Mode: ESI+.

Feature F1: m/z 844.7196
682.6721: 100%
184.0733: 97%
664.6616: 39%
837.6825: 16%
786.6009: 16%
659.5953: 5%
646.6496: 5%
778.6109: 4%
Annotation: ether phosphatidylcholine; PC O-41:1; C49H98NO7P; [M+H]+. RT = 8.3 min.
Peaks: 682.6721 C43H88NO4+ | 664.6616 C43H86NO3+ | 646.6496 C43H84NO2+ | 184.0733 C5H15NO4P+

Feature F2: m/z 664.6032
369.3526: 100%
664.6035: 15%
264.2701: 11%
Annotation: cholesteryl ester; CE 18:3; C45H74O2; [M+NH4]+. The chain is known only by its carbons and double bonds. RT = 10.5 min.
Peaks: 664.6035 C45H78NO2+ precursor | 369.3526 C27H45+ | 264.2701 C18H34N+

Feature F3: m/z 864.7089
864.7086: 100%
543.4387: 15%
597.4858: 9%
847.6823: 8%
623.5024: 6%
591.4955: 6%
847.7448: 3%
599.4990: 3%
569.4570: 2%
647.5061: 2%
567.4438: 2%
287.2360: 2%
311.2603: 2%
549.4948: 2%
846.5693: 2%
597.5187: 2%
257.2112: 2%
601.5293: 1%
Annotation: Lipid: TG 52:8 (C55H90O6, [M+NH4]+). RT = 9.6 min.
Peaks: 864.7086 C55H94NO6+ precursor | 847.6823 C55H91O6+ loss of NH3 | 647.5061 C43H67O4+ | 623.5024 C41H67O4+ | 597.4858 C39H65O4+ | 569.4570 C37H61O4+ | 567.4438 C37H59O4+ | 543.4387 C35H59O4+ | 311.2603 C22H33N+• | 287.2360 C20H31O+ | 257.2112 C15H29O3+

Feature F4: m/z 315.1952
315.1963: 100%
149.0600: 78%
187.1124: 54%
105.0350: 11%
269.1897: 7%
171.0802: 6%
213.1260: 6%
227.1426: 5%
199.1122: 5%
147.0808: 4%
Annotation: Composition C20H27O3+; not identified further. Likely class: Prenol lipids. Confidence 1.00. RT = 0.7 min.
Peaks: 315.1963 C20H27O3+ precursor | 269.1897 C19H25O+ loss of CH2O2 | 227.1426 C16H19O+ loss of C4H8O2 | 199.1122 C14H15O+ | 187.1124 C13H15O+ | 171.0802 C12H11O+ | 149.0600 C9H9O2+ | 147.0808 C10H11O+

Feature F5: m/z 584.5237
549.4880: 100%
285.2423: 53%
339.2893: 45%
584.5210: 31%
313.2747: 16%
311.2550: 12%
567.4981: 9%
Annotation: [M+NH4]+ of DG 14:0_18:1, C35H66O5 (rule-based lipid annotation). RT = 7.4 min.
Peaks: 584.5210 C35H70NO5+ precursor | 567.4981 C35H67O5+ loss of NH3 | 549.4880 C35H65O4+ loss of H2O + NH3 | 339.2893 C21H39O3+ | 313.2747 C19H37O3+ | 285.2423 C17H33O3+

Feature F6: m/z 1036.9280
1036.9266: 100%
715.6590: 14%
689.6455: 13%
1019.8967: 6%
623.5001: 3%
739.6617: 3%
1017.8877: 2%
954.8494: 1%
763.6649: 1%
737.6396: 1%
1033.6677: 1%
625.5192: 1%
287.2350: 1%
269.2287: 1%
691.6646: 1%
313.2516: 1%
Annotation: Ion C67H122NO6+, likely [M+NH4]+ of C67H118O6; structure open. Likely class: Glycerolipids. Confidence 0.97. RT = 11.4 min.
Peaks: 1036.9266 C67H122NO6+ precursor | 1019.8967 C67H119O6+ loss of NH3 | 954.8494 C61H112NO6+ loss of C6H10 | 739.6617 C49H87O4+ | 715.6590 C47H87O4+ | 689.6455 C45H85O4+ | 625.5192 C41H69O4+ | 313.2516 C22H33O+

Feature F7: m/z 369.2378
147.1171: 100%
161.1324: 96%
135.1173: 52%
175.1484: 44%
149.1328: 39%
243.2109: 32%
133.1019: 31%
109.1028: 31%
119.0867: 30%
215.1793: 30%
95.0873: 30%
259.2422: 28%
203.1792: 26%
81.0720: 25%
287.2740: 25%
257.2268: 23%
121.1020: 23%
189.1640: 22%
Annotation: Ion C22H34NaO3+, likely [M+Na]+ of C22H34O3; structure open. Likely class: Steroids and steroid derivatives. Confidence 0.93. RT = 10.9 min.
Ranked candidates for C22H34O3 [M+Na]+: 3Beta-Hydroxy-23,24-Bisnorchol-5-Enic Acid, CC(C(=O)O)C1CCC2C3CC=C4CC(O)CCC4(C)C3CCC12C, p=0.11 | Androstanolone propionate, CCC(=O)OC1CCC2C3CCC4CC(=O)CCC4(C)C3CCC12C, p=0.07 | COC(=O)CC1CCC2C3CC=C4CC(O)CCC4(C)C3CCC12C, p=0.05 | other, p=0.77
Peaks: 259.2422 C19H31+ | 257.2268 C19H29+ | 243.2109 C18H27+ | 215.1793 C16H23+ | 203.1792 C15H23+ | 189.1640 C14H21+ | 175.1484 C13H19+ | 161.1324 C12H17+ | 149.1328 C11H17+ | 147.1171 C11H15+ | 135.1173 C10H15+ | 133.1019 C10H13+ | 121.1020 C9H13+

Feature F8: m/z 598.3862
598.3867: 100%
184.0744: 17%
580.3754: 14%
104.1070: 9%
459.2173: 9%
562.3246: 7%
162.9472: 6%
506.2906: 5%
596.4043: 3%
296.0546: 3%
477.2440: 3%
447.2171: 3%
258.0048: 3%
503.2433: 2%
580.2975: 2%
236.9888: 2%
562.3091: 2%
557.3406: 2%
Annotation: Level 3: LPC 24:5 | C32H56NO7P | [M+H]+. RT = 2.1 min.
Peaks: 598.3867 C32H57NO7P+ precursor | 580.3754 C32H55NO6P+ loss of H2O | 184.0744 C5H15NO4P+ | 104.1070 C5H14NO+

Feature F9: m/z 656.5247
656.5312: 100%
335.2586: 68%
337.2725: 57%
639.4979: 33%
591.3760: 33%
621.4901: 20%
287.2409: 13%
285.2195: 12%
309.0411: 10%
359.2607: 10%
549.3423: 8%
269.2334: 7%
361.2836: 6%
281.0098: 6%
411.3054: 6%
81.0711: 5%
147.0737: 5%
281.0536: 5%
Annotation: Level 3: DG 38:7 | C41H66O5 | [M+NH4]+. RT = 6.9 min.
Peaks: 656.5312 C41H70NO5+ precursor | 639.4979 C41H67O5+ loss of NH3 | 621.4901 C41H65O4+ loss of H2O + NH3 | 359.2607 C26H33N+• | 337.2725 C21H37O3+ | 335.2586 C21H35O3+

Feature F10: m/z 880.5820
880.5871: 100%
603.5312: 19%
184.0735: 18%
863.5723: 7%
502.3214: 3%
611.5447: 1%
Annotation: PC 44:11, C52H82NO8P, [M+H]+; phosphatidylcholine by its class-specific fragments. Only the total of carbons and double bonds is known. RT = 5.8 min.
Peaks: 880.5871 C52H83NO8P+ precursor | 184.0735 C5H15NO4P+

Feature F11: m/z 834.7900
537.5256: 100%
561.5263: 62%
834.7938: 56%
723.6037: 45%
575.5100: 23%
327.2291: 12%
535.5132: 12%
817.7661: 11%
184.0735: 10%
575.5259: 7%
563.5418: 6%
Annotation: Ion C53H104NO5+, likely [M+NH4]+ of C53H100O5; structure open. Likely class: Glycerolipids. Confidence 0.91. RT = 10.8 min.
Peaks: 834.7938 C53H104NO5+ precursor | 817.7661 C53H101O5+ loss of NH3 | 563.5418 C37H71O3+ | 561.5263 C37H69O3+ | 537.5256 C35H69O3+ | 184.0735 C9H12O4+•

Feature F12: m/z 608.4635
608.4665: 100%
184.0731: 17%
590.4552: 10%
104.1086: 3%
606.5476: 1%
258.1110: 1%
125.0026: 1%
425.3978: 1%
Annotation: Fragments are those of a lysophosphatidylcholine. Mass fits LPC 24:0, C32H66NO7P, as [M+H]+. Branching and the place of the chain on the backbone are not determined. RT = 5.1 min.
Peaks: 608.4665 C32H67NO7P+ precursor | 590.4552 C32H65NO6P+ loss of H2O | 425.3978 C27H53O3+ | 258.1110 C8H21NO6P+ | 184.0731 C5H15NO4P+

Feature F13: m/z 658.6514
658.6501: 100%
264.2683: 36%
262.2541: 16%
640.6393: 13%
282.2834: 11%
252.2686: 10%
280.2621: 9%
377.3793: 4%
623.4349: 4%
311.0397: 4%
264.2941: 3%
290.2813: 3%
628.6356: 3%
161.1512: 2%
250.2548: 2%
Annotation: Level 3: Cer 44:2;O2 | C44H85NO3 | [M+H-H2O]+. RT = 10.5 min.
Peaks: 658.6501 C44H84NO2+ precursor | 640.6393 C44H82NO+ loss of H2O | 377.3793 C26H49O+ | 264.2683 C18H34N+ | 262.2541 C18H32N+ | 252.2686 C17H34N+

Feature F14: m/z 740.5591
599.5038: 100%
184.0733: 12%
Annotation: Composition C42H79NO7P+; not identified further. Confidence 0.91. RT = 6.0 min.
Peaks: 599.5038 C39H67O4+ | 184.0733 C5H15NO4P+

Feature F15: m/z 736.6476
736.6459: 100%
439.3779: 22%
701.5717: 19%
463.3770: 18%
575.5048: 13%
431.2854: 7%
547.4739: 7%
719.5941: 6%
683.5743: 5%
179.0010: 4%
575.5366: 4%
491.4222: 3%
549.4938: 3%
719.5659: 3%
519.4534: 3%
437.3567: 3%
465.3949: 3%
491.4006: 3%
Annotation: Level 3: TG 42:2 | C45H82O6 | [M+NH4]+. RT = 9.3 min.
Peaks: 736.6459 C45H86NO6+ precursor | 575.5048 C37H67O4+ | 547.4739 C35H63O4+ | 465.3949 C29H53O4+ | 463.3770 C29H51O4+ | 439.3779 C27H51O4+

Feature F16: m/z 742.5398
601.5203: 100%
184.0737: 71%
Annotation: Composition C41H77NO8P+; not identified further. Likely class: Glycerophospholipids. Confidence 0.98. RT = 6.5 min.
Peaks: 601.5203 C39H69O4+ | 184.0737 C5H15NO4P+

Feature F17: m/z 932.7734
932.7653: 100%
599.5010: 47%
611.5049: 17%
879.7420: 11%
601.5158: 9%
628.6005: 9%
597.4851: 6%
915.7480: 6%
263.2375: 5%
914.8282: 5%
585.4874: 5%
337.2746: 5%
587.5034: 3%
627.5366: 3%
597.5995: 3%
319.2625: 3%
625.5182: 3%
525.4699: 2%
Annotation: Lipid: TG 57:9 (C60H98O6, [M+NH4]+). RT = 10.0 min.
Peaks: 932.7653 C60H102NO6+ precursor | 915.7480 C60H99O6+ loss of NH3 | 879.7420 C57H99O6+ loss of C3H3N | 627.5366 C41H71O4+ | 625.5182 C41H69O4+ | 611.5049 C40H67O4+ | 597.5995 C42H77O+ | 587.5034 C38H67O4+ | 585.4874 C38H65O4+ | 337.2746 C21H37O3+ | 319.2625 C21H35O2+ | 263.2375 C18H31O+

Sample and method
Species: Rattus norvegicus
Study design: Plasma from obese breast cancer survivors in a clinical weight loss study (low carbohydrate or low fat diet) was profiled by LC-MS, alongside rat plasma and mammary fat pad tissue from a parallel weight loss model.
Method: QTOF positive mode
Material: plasma
Title: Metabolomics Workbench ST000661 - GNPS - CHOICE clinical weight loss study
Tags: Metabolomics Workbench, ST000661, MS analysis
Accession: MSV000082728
